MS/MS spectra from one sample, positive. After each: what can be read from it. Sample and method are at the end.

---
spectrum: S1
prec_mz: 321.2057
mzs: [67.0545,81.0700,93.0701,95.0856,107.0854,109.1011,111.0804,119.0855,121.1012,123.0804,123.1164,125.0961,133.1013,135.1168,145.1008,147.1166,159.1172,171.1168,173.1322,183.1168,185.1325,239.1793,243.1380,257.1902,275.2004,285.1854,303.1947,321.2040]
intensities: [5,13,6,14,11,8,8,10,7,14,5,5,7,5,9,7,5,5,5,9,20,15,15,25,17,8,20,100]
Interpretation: Unknown. It comes off at 251 s.

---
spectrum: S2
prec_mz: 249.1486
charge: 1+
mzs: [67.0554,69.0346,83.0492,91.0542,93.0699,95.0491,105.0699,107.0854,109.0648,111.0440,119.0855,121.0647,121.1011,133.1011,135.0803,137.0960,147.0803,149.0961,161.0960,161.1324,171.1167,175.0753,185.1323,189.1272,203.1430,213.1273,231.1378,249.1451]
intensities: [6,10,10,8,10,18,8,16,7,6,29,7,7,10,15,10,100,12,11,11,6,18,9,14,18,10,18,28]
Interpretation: Ion formula C15H21O3+; adduct and structure open. Possibly formed in the source. It comes off at 244 s.
Peak assignments: 83.0492 C5H7O+; 91.0542 C7H7+; 93.0699 C7H9+; 95.0491 C6H7O+; 105.0699 C8H9+; 107.0854 C8H11+; 109.0648 C7H9O+; 111.0440 C6H7O2+; 119.0855 C9H11+; 121.0647 C8H9O+; 135.0803 C9H11O+; 137.0960 C9H13O+; 147.0803 C10H11O+; 149.0961 C10H13O+; 161.0960 C11H13O+ (loss of C4H8O2); 161.1324 C12H17+ (loss of C3H4O3); 171.1167 C13H15+ (loss of C2H6O3); 175.0753 C11H11O2+ (loss of C4H10O); 185.1323 C14H17+ (loss of CH2O2 + H2O); 189.1272 C13H17O+ (loss of C2H4O2); 203.1430 C14H19O+ (loss of CH2O2); 213.1273 C15H17O+ (loss of 2 H2O); 231.1378 C15H19O2+ (loss of H2O)

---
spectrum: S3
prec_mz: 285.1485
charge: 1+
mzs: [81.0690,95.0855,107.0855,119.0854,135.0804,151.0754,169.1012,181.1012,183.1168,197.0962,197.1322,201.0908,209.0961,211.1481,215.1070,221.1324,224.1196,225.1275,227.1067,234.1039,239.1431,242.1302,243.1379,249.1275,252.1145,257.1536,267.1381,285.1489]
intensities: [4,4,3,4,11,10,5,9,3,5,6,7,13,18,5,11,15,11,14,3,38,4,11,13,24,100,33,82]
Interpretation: Ion formula C18H21O3+; adduct and structure open. It comes off at 249 s.
Peak assignments: 95.0855 C7H11+; 119.0854 C9H11+; 135.0804 C9H11O+; 151.0754 C9H11O2+; 169.1012 C13H13+; 181.1012 C14H13+; 197.0962 C14H13O+ (loss of C4H8O2); 197.1322 C15H17+ (loss of C3H4O3); 201.0908 C13H13O2+ (loss of C5H8O); 209.0961 C15H13O+ (loss of C3H8O2); 211.1481 C16H19+ (loss of C2H2O3); 215.1070 C14H15O2+ (loss of C4H6O); 221.1324 C17H17+ (loss of CH2O2 + H2O); 224.1196 C16H16O+•; 225.1275 C16H17O+ (loss of C2H4O2); 227.1067 C15H15O2+ (loss of C3H6O); 239.1431 C17H19O+ (loss of CH2O2); 243.1379 C16H19O2+ (loss of C2H2O); 249.1275 C18H17O+ (loss of 2 H2O); 252.1145 C17H16O2+•; 257.1536 C17H21O2+ (loss of CO); 267.1381 C18H19O2+ (loss of H2O); 285.1489 C18H21O3+ (precursor)

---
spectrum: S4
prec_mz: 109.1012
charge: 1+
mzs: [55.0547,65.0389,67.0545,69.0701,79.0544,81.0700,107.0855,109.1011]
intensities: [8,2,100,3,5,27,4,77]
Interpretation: Ion formula C8H13+; adduct and structure open. It comes off at 259 s.
Peak assignments: 55.0547 C4H7+ (loss of C4H6); 67.0545 C5H7+ (loss of C3H6); 79.0544 C6H7+ (loss of C2H6); 81.0700 C6H9+ (loss of C2H4); 109.1011 C8H13+ (precursor)

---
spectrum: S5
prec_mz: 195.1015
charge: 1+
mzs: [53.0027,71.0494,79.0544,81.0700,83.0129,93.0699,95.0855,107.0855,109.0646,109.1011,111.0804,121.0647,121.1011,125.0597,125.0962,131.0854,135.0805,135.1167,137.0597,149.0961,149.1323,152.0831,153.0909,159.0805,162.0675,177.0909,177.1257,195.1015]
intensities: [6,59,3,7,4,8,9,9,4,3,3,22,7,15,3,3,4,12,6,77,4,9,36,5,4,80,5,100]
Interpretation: Ion formula C11H15O3+; adduct and structure open. It comes off at 254 s.
Peak assignments: 53.0027 C3HO+; 71.0494 C4H7O+; 79.0544 C6H7+; 81.0700 C6H9+; 83.0129 C4H3O2+; 93.0699 C7H9+; 95.0855 C7H11+; 107.0855 C8H11+ (loss of C3H4O3); 109.0646 C7H9O+ (loss of C4H6O2); 109.1011 C8H13+ (loss of C3H2O3); 121.0647 C8H9O+ (loss of C3H6O2); 125.0597 C7H9O2+ (loss of C4H6O); 131.0854 C10H11+ (loss of CH2O2 + H2O); 135.0805 C9H11O+ (loss of C2H4O2); 137.0597 C8H9O2+ (loss of C3H6O); 149.0961 C10H13O+ (loss of CH2O2); 152.0831 C9H12O2+•; 153.0909 C9H13O2+ (loss of C2H2O); 159.0805 C11H11O+ (loss of 2 H2O); 177.0909 C11H13O2+ (loss of H2O); 195.1015 C11H15O3+ (precursor)

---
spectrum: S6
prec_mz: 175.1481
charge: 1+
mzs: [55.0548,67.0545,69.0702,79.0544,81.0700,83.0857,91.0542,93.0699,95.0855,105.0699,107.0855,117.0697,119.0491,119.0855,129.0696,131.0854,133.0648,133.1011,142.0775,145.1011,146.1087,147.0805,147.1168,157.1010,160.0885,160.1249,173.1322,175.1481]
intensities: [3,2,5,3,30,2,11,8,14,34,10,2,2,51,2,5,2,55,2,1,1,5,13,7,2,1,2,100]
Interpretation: Ion formula C13H19+; adduct and structure open. It comes off at 242 s.
Ranked candidates for C13H20O [M+H-H2O]+: 0.12 2,5,5-trimethyl-1,3,6,7-tetrahydronaphthalen-2-ol, CC1(O)CC=C2C(=CCCC2(C)C)C1; 0.03 CC1=CC2=CC(O)CC(C)(C)C2CC1 (in silico); 0.85 not listed
Peak assignments: 55.0548 C4H7+; 67.0545 C5H7+; 69.0702 C5H9+; 79.0544 C6H7+ (loss of C7H12); 81.0700 C6H9+ (loss of C7H10); 91.0542 C7H7+ (loss of C6H12); 93.0699 C7H9+ (loss of C6H10); 95.0855 C7H11+ (loss of C6H8); 105.0699 C8H9+ (loss of C5H10); 107.0855 C8H11+ (loss of C5H8); 119.0855 C9H11+ (loss of C4H8); 131.0854 C10H11+ (loss of C3H8); 147.1168 C11H15+ (loss of C2H4); 175.1481 C13H19+ (precursor)

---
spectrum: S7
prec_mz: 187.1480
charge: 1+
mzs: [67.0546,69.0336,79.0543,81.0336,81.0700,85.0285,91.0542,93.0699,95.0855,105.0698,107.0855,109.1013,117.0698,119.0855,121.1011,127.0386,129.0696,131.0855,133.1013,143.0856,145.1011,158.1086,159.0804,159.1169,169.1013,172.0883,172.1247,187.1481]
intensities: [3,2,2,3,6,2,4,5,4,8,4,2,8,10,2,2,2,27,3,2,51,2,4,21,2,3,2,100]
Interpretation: Ion formula C14H19+; adduct and structure open. It comes off at 256 s.
Peak assignments: 67.0546 C5H7+; 79.0543 C6H7+; 81.0700 C6H9+; 91.0542 C7H7+ (loss of C7H12); 93.0699 C7H9+ (loss of C7H10); 95.0855 C7H11+ (loss of C7H8); 105.0698 C8H9+ (loss of C6H10); 107.0855 C8H11+ (loss of C6H8); 117.0698 C9H9+ (loss of C5H10); 119.0855 C9H11+ (loss of C5H8); 131.0855 C10H11+ (loss of C4H8); 143.0856 C11H11+ (loss of C3H8); 187.1481 C14H19+ (precursor)

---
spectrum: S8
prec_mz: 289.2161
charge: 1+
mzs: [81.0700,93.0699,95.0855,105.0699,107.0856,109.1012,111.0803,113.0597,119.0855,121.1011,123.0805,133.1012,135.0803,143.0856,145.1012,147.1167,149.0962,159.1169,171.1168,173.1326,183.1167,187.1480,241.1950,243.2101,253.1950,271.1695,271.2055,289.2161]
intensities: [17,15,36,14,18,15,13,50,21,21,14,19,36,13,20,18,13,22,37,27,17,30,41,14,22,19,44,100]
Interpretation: Ion formula C19H29O2+; adduct and structure open. It comes off at 246 s.
Peak assignments: 81.0700 C6H9+; 93.0699 C7H9+; 95.0855 C7H11+; 105.0699 C8H9+; 107.0856 C8H11+; 109.1012 C8H13+; 111.0803 C7H11O+; 113.0597 C6H9O2+; 119.0855 C9H11+; 123.0805 C8H11O+; 135.0803 C9H11O+; 143.0856 C11H11+; 147.1167 C11H15+; 149.0962 C10H13O+; 171.1168 C13H15+; 173.1326 C13H17+; 187.1480 C14H19+; 241.1950 C18H25+ (loss of CH4O2); 243.2101 C18H27+ (loss of CH2O2); 253.1950 C19H25+ (loss of 2 H2O); 271.2055 C19H27O+ (loss of H2O); 289.2161 C19H29O2+ (precursor)

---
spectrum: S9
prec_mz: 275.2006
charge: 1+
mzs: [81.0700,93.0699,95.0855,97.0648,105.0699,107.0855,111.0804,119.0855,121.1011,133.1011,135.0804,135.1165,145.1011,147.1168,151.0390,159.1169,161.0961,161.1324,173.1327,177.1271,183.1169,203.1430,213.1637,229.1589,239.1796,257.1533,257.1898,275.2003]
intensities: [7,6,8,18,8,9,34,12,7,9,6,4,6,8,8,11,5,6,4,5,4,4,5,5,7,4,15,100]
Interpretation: Ion formula C18H27O2+; adduct and structure open. It comes off at 247 s.
Peak assignments: 81.0700 C6H9+; 93.0699 C7H9+; 95.0855 C7H11+; 97.0648 C6H9O+; 105.0699 C8H9+; 107.0855 C8H11+; 111.0804 C7H11O+; 119.0855 C9H11+; 135.0804 C9H11O+; 147.1168 C11H15+; 161.0961 C11H13O+; 161.1324 C12H17+; 173.1327 C13H17+; 177.1271 C12H17O+ (loss of C6H10O); 203.1430 C14H19O+ (loss of C4H8O); 213.1637 C16H21+ (loss of C2H6O2); 229.1589 C16H21O+ (loss of C2H6O); 239.1796 C18H23+ (loss of 2 H2O); 257.1898 C18H25O+ (loss of H2O); 275.2003 C18H27O2+ (precursor)

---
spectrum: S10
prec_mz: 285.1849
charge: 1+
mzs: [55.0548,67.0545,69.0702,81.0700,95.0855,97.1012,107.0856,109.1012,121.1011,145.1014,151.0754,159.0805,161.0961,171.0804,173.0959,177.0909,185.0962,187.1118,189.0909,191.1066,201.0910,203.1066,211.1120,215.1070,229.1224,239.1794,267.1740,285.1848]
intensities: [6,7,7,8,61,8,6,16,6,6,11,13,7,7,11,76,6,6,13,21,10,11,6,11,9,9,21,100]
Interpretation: Ion formula C19H25O2+; adduct and structure open. It comes off at 258 s.
Ranked candidates for C19H26O3 [M+H-H2O]+: 0.05 CC12CCC3C(C1=CC(=O)C2=O)C(O)CC1CCCCC13C; 0.05 CC12CCC3(O)C(CCC4CCCCC43C)C1=CC(=O)C2=O; 0.04 CC12CC(O)C3C(CCC4CCCCC43C)C1=CC(=O)C2=O; 0.04 CC12CCCCC1CCC1C3=CC(=O)C(=O)C3(CO)CCC12; 0.03 CC12CCC3C(CC(O)C4CCCCC43C)C1=CC(=O)C2=O; 0.79 not listed
Peak assignments: 55.0548 C4H7+; 67.0545 C5H7+; 69.0702 C5H9+; 81.0700 C6H9+; 95.0855 C7H11+; 97.1012 C7H13+; 107.0856 C8H11+; 109.1012 C8H13+; 151.0754 C9H11O2+; 159.0805 C11H11O+; 161.0961 C11H13O+; 171.0804 C12H11O+; 173.0959 C12H13O+; 177.0909 C11H13O2+; 185.0962 C13H13O+; 187.1118 C13H15O+ (loss of C6H10O); 189.0909 C12H13O2+ (loss of C7H12); 191.1066 C12H15O2+ (loss of C7H10); 201.0910 C13H13O2+ (loss of C6H12); 203.1066 C13H15O2+ (loss of C6H10); 211.1120 C15H15O+ (loss of C4H10O); 215.1070 C14H15O2+ (loss of C5H10); 229.1224 C15H17O2+ (loss of C4H8); 239.1794 C18H23+ (loss of CH2O2); 267.1740 C19H23O+ (loss of H2O); 285.1848 C19H25O2+ (precursor)

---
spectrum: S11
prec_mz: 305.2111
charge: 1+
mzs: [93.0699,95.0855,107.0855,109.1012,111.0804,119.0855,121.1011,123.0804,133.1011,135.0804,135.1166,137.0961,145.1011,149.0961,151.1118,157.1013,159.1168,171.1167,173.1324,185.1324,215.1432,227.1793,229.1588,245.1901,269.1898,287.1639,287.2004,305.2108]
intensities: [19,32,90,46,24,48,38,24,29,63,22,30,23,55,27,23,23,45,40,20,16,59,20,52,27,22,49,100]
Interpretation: Ion formula C19H29O3+; adduct and structure open. It comes off at 249 s.
Peak assignments: 93.0699 C7H9+; 95.0855 C7H11+; 107.0855 C8H11+; 109.1012 C8H13+; 111.0804 C7H11O+; 119.0855 C9H11+; 123.0804 C8H11O+; 135.0804 C9H11O+; 137.0961 C9H13O+; 149.0961 C10H13O+; 151.1118 C10H15O+; 157.1013 C12H13+; 171.1167 C13H15+; 173.1324 C13H17+; 185.1324 C14H17+; 215.1432 C15H19O+ (loss of C4H10O2); 227.1793 C17H23+ (loss of C2H6O3); 229.1588 C16H21O+ (loss of C3H8O2); 245.1901 C17H25O+ (loss of C2H4O2); 269.1898 C19H25O+ (loss of 2 H2O); 287.2004 C19H27O2+ (loss of H2O); 305.2108 C19H29O3+ (precursor)

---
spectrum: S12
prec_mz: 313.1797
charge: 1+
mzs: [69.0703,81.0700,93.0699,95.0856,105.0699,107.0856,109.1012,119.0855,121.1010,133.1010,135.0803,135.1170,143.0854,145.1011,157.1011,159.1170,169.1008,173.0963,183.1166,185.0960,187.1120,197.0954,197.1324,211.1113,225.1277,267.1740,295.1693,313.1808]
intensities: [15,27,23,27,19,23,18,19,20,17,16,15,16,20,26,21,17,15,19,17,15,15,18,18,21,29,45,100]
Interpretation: Ion formula C20H25O3+; adduct and structure open. It comes off at 245 s.
Peak assignments: 69.0703 C5H9+; 81.0700 C6H9+; 93.0699 C7H9+; 95.0856 C7H11+; 105.0699 C8H9+; 107.0856 C8H11+; 109.1012 C8H13+; 119.0855 C9H11+; 135.0803 C9H11O+; 143.0854 C11H11+; 157.1011 C12H13+; 169.1008 C13H13+; 173.0963 C12H13O+; 183.1166 C14H15+; 185.0960 C13H13O+; 187.1120 C13H15O+; 197.0954 C14H13O+; 197.1324 C15H17+; 211.1113 C15H15O+; 225.1277 C16H17O+ (loss of C4H8O2); 267.1740 C19H23O+ (loss of CH2O2); 295.1693 C20H23O2+ (loss of H2O); 313.1808 C20H25O3+ (precursor)

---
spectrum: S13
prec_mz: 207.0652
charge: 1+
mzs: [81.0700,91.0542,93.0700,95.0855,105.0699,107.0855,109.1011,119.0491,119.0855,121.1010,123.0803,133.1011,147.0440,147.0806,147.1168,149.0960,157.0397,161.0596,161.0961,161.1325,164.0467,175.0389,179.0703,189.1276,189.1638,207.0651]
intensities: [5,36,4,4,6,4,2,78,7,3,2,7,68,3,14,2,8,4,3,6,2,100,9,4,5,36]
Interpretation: Ion formula C11H11O4+; adduct and structure open. Class: Cinnamic acids and derivatives. It comes off at 246 s.
Peak assignments: 91.0542 C7H7+; 105.0699 C8H9+; 119.0491 C8H7O+ (loss of C3H4O3); 119.0855 C9H11+ (loss of C2O4); 147.0440 C9H7O2+ (loss of C2H4O2); 175.0389 C10H7O3+ (loss of CH4O); 179.0703 C10H11O3+ (loss of CO); 207.0651 C11H11O4+ (precursor)

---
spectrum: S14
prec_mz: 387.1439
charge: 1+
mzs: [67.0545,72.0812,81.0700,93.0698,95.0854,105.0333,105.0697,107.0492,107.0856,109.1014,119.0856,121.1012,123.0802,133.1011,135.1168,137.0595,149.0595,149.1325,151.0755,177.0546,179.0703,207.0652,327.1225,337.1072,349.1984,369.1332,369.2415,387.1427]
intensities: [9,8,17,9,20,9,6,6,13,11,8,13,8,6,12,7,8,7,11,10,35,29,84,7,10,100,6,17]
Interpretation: Ion formula probably C21H23O7+. It comes off at 259 s.
Peak assignments: 67.0545 C5H7+; 81.0700 C6H9+; 93.0698 C7H9+; 95.0854 C7H11+; 105.0333 C7H5O+; 105.0697 C8H9+; 107.0492 C7H7O+; 107.0856 C8H11+; 109.1014 C8H13+; 119.0856 C9H11+; 123.0802 C8H11O+; 137.0595 C8H9O2+; 149.0595 C9H9O2+; 149.1325 C11H17+; 151.0755 C9H11O2+; 177.0546 C10H9O3+; 179.0703 C10H11O3+; 207.0652 C11H11O4+; 327.1225 C19H19O5+ (loss of C2H4O2); 337.1072 C20H17O5+ (loss of CH6O2); 369.1332 C21H21O6+ (loss of H2O); 387.1427 C21H23O7+ (precursor)

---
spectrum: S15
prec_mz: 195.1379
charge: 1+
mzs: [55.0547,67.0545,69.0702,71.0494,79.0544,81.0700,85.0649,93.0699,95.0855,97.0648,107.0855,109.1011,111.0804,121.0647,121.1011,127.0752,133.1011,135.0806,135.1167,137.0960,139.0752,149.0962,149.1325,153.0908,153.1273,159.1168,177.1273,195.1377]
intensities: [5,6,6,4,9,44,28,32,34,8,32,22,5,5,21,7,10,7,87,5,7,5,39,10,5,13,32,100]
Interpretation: Ion formula C12H19O2+; adduct and structure open. It comes off at 243 s.
Peak assignments: 55.0547 C4H7+; 67.0545 C5H7+; 69.0702 C5H9+; 71.0494 C4H7O+; 79.0544 C6H7+; 81.0700 C6H9+; 85.0649 C5H9O+; 93.0699 C7H9+; 95.0855 C7H11+; 97.0648 C6H9O+ (loss of C6H10O); 107.0855 C8H11+ (loss of C4H8O2); 109.1011 C8H13+ (loss of C4H6O2); 111.0804 C7H11O+ (loss of C5H8O); 121.0647 C8H9O+ (loss of C4H10O); 127.0752 C7H11O2+ (loss of C5H8); 135.0806 C9H11O+ (loss of C3H8O); 137.0960 C9H13O+ (loss of C3H6O); 139.0752 C8H11O2+ (loss of C4H8); 149.0962 C10H13O+ (loss of C2H6O); 149.1325 C11H17+ (loss of CH2O2); 153.0908 C9H13O2+ (loss of C3H6); 153.1273 C10H17O+ (loss of C2H2O); 177.1273 C12H17O+ (loss of H2O); 195.1377 C12H19O2+ (precursor)

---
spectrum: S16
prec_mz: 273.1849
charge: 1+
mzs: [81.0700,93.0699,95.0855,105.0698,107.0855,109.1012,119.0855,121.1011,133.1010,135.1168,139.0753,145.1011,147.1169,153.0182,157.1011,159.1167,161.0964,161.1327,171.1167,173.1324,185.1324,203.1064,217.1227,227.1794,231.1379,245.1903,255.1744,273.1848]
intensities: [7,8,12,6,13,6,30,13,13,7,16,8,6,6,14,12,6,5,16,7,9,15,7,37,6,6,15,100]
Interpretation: Ion formula C18H25O2+; adduct and structure open. It comes off at 255 s.
Peak assignments: 81.0700 C6H9+; 93.0699 C7H9+; 95.0855 C7H11+; 105.0698 C8H9+; 107.0855 C8H11+; 109.1012 C8H13+; 119.0855 C9H11+; 139.0753 C8H11O2+; 147.1169 C11H15+; 157.1011 C12H13+; 161.0964 C11H13O+; 161.1327 C12H17+; 171.1167 C13H15+; 173.1324 C13H17+; 185.1324 C14H17+ (loss of C4H8O2); 203.1064 C13H15O2+ (loss of C5H10); 217.1227 C14H17O2+ (loss of C4H8); 227.1794 C17H23+ (loss of CH2O2); 231.1379 C15H19O2+ (loss of C3H6); 245.1903 C17H25O+ (loss of CO); 255.1744 C18H23O+ (loss of H2O); 273.1848 C18H25O2+ (precursor)

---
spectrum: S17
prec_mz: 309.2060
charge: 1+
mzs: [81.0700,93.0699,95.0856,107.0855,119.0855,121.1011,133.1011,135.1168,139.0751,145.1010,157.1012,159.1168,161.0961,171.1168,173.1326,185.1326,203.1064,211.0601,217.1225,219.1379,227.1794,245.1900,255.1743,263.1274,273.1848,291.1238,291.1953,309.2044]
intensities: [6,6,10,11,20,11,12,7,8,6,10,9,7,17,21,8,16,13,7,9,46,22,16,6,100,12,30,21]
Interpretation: Ion formula C18H29O4+; adduct and structure open. It comes off at 254 s.
Peak assignments: 81.0700 C6H9+; 93.0699 C7H9+; 95.0856 C7H11+; 107.0855 C8H11+; 119.0855 C9H11+; 139.0751 C8H11O2+; 157.1012 C12H13+; 161.0961 C11H13O+; 173.1326 C13H17+; 219.1379 C14H19O2+ (loss of C4H10O2); 227.1794 C17H23+ (loss of CH6O4); 245.1900 C17H25O+ (loss of CH2O2 + H2O); 255.1743 C18H23O+ (loss of 3 H2O); 273.1848 C18H25O2+ (loss of 2 H2O); 291.1953 C18H27O3+ (loss of H2O); 309.2044 C18H29O4+ (precursor)

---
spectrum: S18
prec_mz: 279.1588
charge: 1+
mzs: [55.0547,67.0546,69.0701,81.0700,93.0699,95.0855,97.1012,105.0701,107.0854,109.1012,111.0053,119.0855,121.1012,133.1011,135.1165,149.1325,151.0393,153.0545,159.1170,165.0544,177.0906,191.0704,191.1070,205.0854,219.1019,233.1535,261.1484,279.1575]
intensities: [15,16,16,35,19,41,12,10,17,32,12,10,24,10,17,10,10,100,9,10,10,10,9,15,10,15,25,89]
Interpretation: Ion formula C16H23O4+; adduct and structure open. It comes off at 253 s.
Peak assignments: 55.0547 C4H7+; 67.0546 C5H7+; 69.0701 C5H9+; 81.0700 C6H9+; 93.0699 C7H9+; 95.0855 C7H11+; 97.1012 C7H13+; 105.0701 C8H9+; 107.0854 C8H11+; 109.1012 C8H13+; 119.0855 C9H11+; 149.1325 C11H17+; 151.0393 C8H7O3+; 153.0545 C8H9O3+; 165.0544 C9H9O3+; 177.0906 C11H13O2+; 191.0704 C11H11O3+ (loss of C5H12O); 191.1070 C12H15O2+ (loss of C4H8O2); 205.0854 C12H13O3+ (loss of C4H10O); 219.1019 C13H15O3+ (loss of C3H8O); 233.1535 C15H21O2+ (loss of CH2O2); 261.1484 C16H21O3+ (loss of H2O); 279.1575 C16H23O4+ (precursor)

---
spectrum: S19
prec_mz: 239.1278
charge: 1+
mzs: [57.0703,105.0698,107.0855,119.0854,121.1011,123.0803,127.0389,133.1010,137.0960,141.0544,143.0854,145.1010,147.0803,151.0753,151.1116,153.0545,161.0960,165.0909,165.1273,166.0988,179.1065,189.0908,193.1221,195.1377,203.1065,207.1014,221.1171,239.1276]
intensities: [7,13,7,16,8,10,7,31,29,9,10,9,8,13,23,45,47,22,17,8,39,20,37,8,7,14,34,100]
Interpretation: Ion C13H19O4+, likely [M+H]+ of C13H18O4; structure open. It comes off at 261 s.
Ranked candidates for C13H18O4 [M+H]+: 0.20 COC1=CC(=O)OC12CC(C)C(C)(O)C=C2C; 0.80 not listed
Peak assignments: 57.0703 C4H9+; 105.0698 C8H9+; 107.0855 C8H11+; 119.0854 C9H11+; 123.0803 C8H11O+; 127.0389 C6H7O3+; 137.0960 C9H13O+; 141.0544 C7H9O3+ (loss of C6H10O); 143.0854 C11H11+ (loss of C2H8O4); 147.0803 C10H11O+ (loss of C3H8O3); 151.0753 C9H11O2+ (loss of C4H8O2); 151.1116 C10H15O+ (loss of C3H4O3); 153.0545 C8H9O3+ (loss of C5H10O); 161.0960 C11H13O+ (loss of C2H6O3); 165.0909 C10H13O2+ (loss of C3H6O2); 165.1273 C11H17O+ (loss of C2H2O3); 166.0988 C10H14O2+•; 179.1065 C11H15O2+ (loss of C2H4O2); 189.0908 C12H13O2+ (loss of CH6O2); 193.1221 C12H17O2+ (loss of CH2O2); 195.1377 C12H19O2+ (loss of CO2); 203.1065 C13H15O2+ (loss of 2 H2O); 207.1014 C12H15O3+ (loss of CH4O); 221.1171 C13H17O3+ (loss of H2O); 239.1276 C13H19O4+ (precursor)

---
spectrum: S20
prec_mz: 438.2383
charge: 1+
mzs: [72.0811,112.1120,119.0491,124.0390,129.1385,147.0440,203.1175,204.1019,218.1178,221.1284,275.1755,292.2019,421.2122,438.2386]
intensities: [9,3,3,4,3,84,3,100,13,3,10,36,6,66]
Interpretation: Tentative: Dicoumaroyl Spermidine (C25H31N3O4, [M+H]+), O=C(C=Cc1ccc(O)cc1)NCCCCNCCCNC(=O)C=Cc1ccc(O)cc1, or a close isomer. Belongs to Benzenoids / Benzene and substituted derivatives. It comes off at 247 s.
Peak assignments: 72.0811 C4H10N+; 119.0491 C8H7O+; 129.1385 C7H17N2+; 147.0440 C9H7O2+; 203.1175 C12H15N2O+; 204.1019 C12H14NO2+; 221.1284 C12H17N2O2+; 275.1755 C16H23N2O2+; 292.2019 C16H26N3O2+; 421.2122 C25H29N2O4+ (loss of NH3); 438.2386 C25H32N3O4+ (precursor)

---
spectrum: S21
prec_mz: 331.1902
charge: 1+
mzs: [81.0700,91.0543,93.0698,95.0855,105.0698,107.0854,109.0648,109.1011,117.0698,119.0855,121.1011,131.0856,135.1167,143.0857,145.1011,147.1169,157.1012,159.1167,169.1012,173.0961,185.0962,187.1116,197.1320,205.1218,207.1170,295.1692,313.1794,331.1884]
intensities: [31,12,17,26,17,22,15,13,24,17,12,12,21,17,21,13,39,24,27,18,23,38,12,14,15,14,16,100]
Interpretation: Unknown. It comes off at 244 s.

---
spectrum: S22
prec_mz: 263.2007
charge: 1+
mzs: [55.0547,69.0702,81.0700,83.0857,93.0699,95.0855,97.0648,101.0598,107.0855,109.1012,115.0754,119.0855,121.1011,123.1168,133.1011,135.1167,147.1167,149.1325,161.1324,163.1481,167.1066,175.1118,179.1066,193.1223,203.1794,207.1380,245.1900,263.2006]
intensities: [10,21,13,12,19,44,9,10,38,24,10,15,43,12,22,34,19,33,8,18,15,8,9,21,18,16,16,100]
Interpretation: Ion formula C17H27O2+; adduct and structure open. It comes off at 248 s.
Peak assignments: 55.0547 C4H7+; 69.0702 C5H9+; 81.0700 C6H9+; 83.0857 C6H11+; 93.0699 C7H9+; 95.0855 C7H11+; 97.0648 C6H9O+; 101.0598 C5H9O2+; 107.0855 C8H11+; 109.1012 C8H13+; 115.0754 C6H11O2+; 119.0855 C9H11+; 123.1168 C9H15+; 147.1167 C11H15+; 149.1325 C11H17+; 161.1324 C12H17+; 163.1481 C12H19+; 167.1066 C10H15O2+ (loss of C7H12); 175.1118 C12H15O+ (loss of C5H12O); 179.1066 C11H15O2+ (loss of C6H12); 193.1223 C12H17O2+ (loss of C5H10); 203.1794 C15H23+ (loss of C2H4O2); 207.1380 C13H19O2+ (loss of C4H8); 245.1900 C17H25O+ (loss of H2O); 263.2006 C17H27O2+ (precursor)

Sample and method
Source given for the study: environmental samples
Acquired on: Q Exactive
Study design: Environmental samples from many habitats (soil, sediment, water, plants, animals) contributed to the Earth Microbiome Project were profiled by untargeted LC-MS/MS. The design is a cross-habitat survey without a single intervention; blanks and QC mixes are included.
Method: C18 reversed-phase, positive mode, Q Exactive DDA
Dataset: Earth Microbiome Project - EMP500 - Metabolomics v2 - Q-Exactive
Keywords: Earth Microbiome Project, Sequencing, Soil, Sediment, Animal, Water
